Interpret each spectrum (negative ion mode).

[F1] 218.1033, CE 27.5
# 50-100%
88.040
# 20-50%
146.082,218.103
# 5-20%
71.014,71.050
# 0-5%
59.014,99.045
Level 2: pantothenic acid | C9H17NO5 | [M-H]- | CC(C)(CO)C(O)C(=O)NCCC(=O)O. Compound class: Organooxygen compounds.
Fragment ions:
  m/z 218.103 C9H16NO5- (precursor)
  m/z 146.082 C6H12NO3- (loss of C3H4O2)
  m/z 99.045 C5H7O2-
  m/z 88.040 C3H6NO2-
  m/z 71.050 C4H7O-
  m/z 71.014 C3H3O2-
  m/z 59.014 C2H3O2- acetate or sugar cross-ring ion

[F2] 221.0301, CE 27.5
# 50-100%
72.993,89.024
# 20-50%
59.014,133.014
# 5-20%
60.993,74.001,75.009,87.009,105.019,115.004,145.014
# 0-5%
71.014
Ion C7H9O8-, likely [M-H]- of C7H10O8; structure open. Confidence 0.92.
Fragment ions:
  m/z 145.014 C5H5O5- (loss of C2H4O3)
  m/z 133.014 C4H5O5- (loss of C3H4O3)
  m/z 115.004 C4H3O4-
  m/z 105.019 C3H5O4-
  m/z 89.024 C3H5O3-
  m/z 87.009 C3H3O3-
  m/z 75.009 C2H3O3-
  m/z 72.993 C2HO3-
  m/z 60.993 CHO3-
  m/z 59.014 C2H3O2-

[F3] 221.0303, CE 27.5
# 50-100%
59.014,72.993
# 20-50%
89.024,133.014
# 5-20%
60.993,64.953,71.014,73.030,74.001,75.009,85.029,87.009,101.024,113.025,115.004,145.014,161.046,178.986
Ion C7H9O8-, likely [M-H]- of C7H10O8; structure open. Confidence 0.92.
Fragment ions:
  m/z 145.014 C5H5O5- (loss of C2H4O3)
  m/z 133.014 C4H5O5- (loss of C3H4O3)
  m/z 115.004 C4H3O4-
  m/z 113.025 C5H5O3-
  m/z 101.024 C4H5O3-
  m/z 89.024 C3H5O3-
  m/z 87.009 C3H3O3-
  m/z 85.029 C4H5O2-
  m/z 75.009 C2H3O3-
  m/z 73.030 C3H5O2-
  m/z 72.993 C2HO3-
  m/z 71.014 C3H3O2-
  m/z 60.993 CHO3-
  m/z 59.014 C2H3O2-

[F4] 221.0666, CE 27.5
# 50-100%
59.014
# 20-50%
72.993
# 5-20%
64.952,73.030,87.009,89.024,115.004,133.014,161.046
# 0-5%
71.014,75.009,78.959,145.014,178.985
Ion C8H13O7-, likely [M-H]- of C8H14O7; structure open. Confidence 0.88.
Fragment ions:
  m/z 161.046 C6H9O5- (loss of C2H4O2)
  m/z 133.014 C4H5O5- (loss of C4H8O2)
  m/z 115.004 C4H3O4-
  m/z 89.024 C3H5O3-
  m/z 87.009 C3H3O3-
  m/z 73.030 C3H5O2-
  m/z 72.993 C2HO3-
  m/z 71.014 C3H3O2-
  m/z 59.014 C2H3O2-
Candidates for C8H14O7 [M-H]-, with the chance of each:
  CC(=O)OC(C(=O)CO)C(O)C(O)CO (in silico), p=11%
  [(3S,4R,5R)-3,4,5,6-tetrahydroxy-2-oxohexyl] acetate, CC(=O)OCC(=O)C(O)C(O)C(O)CO, p=3%
  not listed, p=86%

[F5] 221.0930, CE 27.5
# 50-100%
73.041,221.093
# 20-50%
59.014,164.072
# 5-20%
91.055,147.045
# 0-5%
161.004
The ion is C11H13N2O3-. Class: Carboxylic acids and derivatives. Confidence 1.00.
Fragment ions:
  m/z 221.093 C11H13N2O3- (precursor)
  m/z 164.072 C9H10NO2- (loss of C2H3NO)
  m/z 147.045 C9H7O2- (loss of C2H6N2O)
  m/z 91.055 C7H7-
  m/z 73.041 C2H5N2O-
  m/z 59.014 C2H3O2-

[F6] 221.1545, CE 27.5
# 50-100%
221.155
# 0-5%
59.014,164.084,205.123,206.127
The ion is C14H21O2-. Confidence 1.00.
Fragment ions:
  m/z 221.155 C14H21O2- (precursor)
  m/z 205.123 C13H17O2- (loss of CH4)
  m/z 164.084 C10H12O2-•
  m/z 59.014 C2H3O2-

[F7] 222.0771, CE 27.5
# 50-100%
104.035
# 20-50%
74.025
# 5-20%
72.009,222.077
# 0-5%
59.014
The ion is C11H12NO4-. Class: Carboxylic acids and derivatives. Confidence 1.00.
Fragment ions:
  m/z 222.077 C11H12NO4- (precursor)
  m/z 104.035 C3H6NO3-
  m/z 74.025 C2H4NO2-
  m/z 72.009 C2H2NO2-

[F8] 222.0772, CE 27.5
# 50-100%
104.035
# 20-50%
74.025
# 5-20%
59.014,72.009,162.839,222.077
The ion is C11H12NO4-. Class: Carboxylic acids and derivatives. Confidence 1.00.
Fragment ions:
  m/z 222.077 C11H12NO4- (precursor)
  m/z 104.035 C3H6NO3-
  m/z 74.025 C2H4NO2-
  m/z 72.009 C2H2NO2-
  m/z 59.014 C2H3O2-

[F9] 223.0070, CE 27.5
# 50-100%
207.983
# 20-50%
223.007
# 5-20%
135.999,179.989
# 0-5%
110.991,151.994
Ion C10H7O4S-, likely [M-H]- of C10H8O4S; structure open. Confidence 1.00.

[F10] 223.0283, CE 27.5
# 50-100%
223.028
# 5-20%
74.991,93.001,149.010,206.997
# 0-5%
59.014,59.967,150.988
Level 4: C7H12O6S | [M-H]-.
Fragment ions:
  m/z 223.028 C7H11O6S- (precursor)
  m/z 206.997 C6H7O6S- (loss of CH4)
  m/z 149.010 C4H5O6- (loss of C3H6S)
  m/z 93.001 C2H5O2S-
  m/z 74.991 C2H3OS-
  m/z 59.014 C2H3O2-

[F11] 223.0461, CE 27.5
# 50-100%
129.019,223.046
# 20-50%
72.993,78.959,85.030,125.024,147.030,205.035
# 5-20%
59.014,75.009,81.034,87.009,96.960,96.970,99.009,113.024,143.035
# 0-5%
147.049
Ion C7H11O8-; neutral C7H12O8, RDBE 2; structure open.
Fragment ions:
  m/z 223.046 C7H11O8- (precursor)
  m/z 205.035 C7H9O7- (loss of H2O)
  m/z 147.030 C5H7O5- (loss of C2H4O3)
  m/z 143.035 C6H7O4- (loss of CH4O4)
  m/z 129.019 C5H5O4- (loss of C2H6O4)
  m/z 125.024 C6H5O3- (loss of CH6O5)
  m/z 113.024 C5H5O3-
  m/z 99.009 C4H3O3-
  m/z 87.009 C3H3O3-
  m/z 85.030 C4H5O2-
  m/z 81.034 C5H5O-
  m/z 75.009 C2H3O3-
  m/z 72.993 C2HO3-
  m/z 59.014 C2H3O2-

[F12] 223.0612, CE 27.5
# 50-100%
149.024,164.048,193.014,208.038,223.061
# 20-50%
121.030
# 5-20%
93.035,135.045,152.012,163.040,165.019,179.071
Level 2: Sinapic acid | C11H12O5 | [M-H]- | COc1cc(C=CC(=O)O)cc(OC)c1O. Class: Phenylpropanoids and polyketides / Cinnamic acids and derivatives.
Fragment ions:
  m/z 223.061 C11H11O5- (precursor)
  m/z 208.038 C10H8O5-•
  m/z 193.014 C9H5O5- (loss of C2H6)
  m/z 179.071 C10H11O3- (loss of CO2)
  m/z 165.019 C8H5O4- (loss of C3H6O)
  m/z 164.048 C9H8O3-•
  m/z 163.040 C9H7O3- coumarate
  m/z 149.024 C8H5O3- (loss of C3H6O2)
  m/z 135.045 C8H7O2- (loss of C3H4O3)
  m/z 121.030 C7H5O2-
  m/z 93.035 C6H5O-

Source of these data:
Source given for the study: Pinellia ternata
Acquired on: Q Exactive
Dataset: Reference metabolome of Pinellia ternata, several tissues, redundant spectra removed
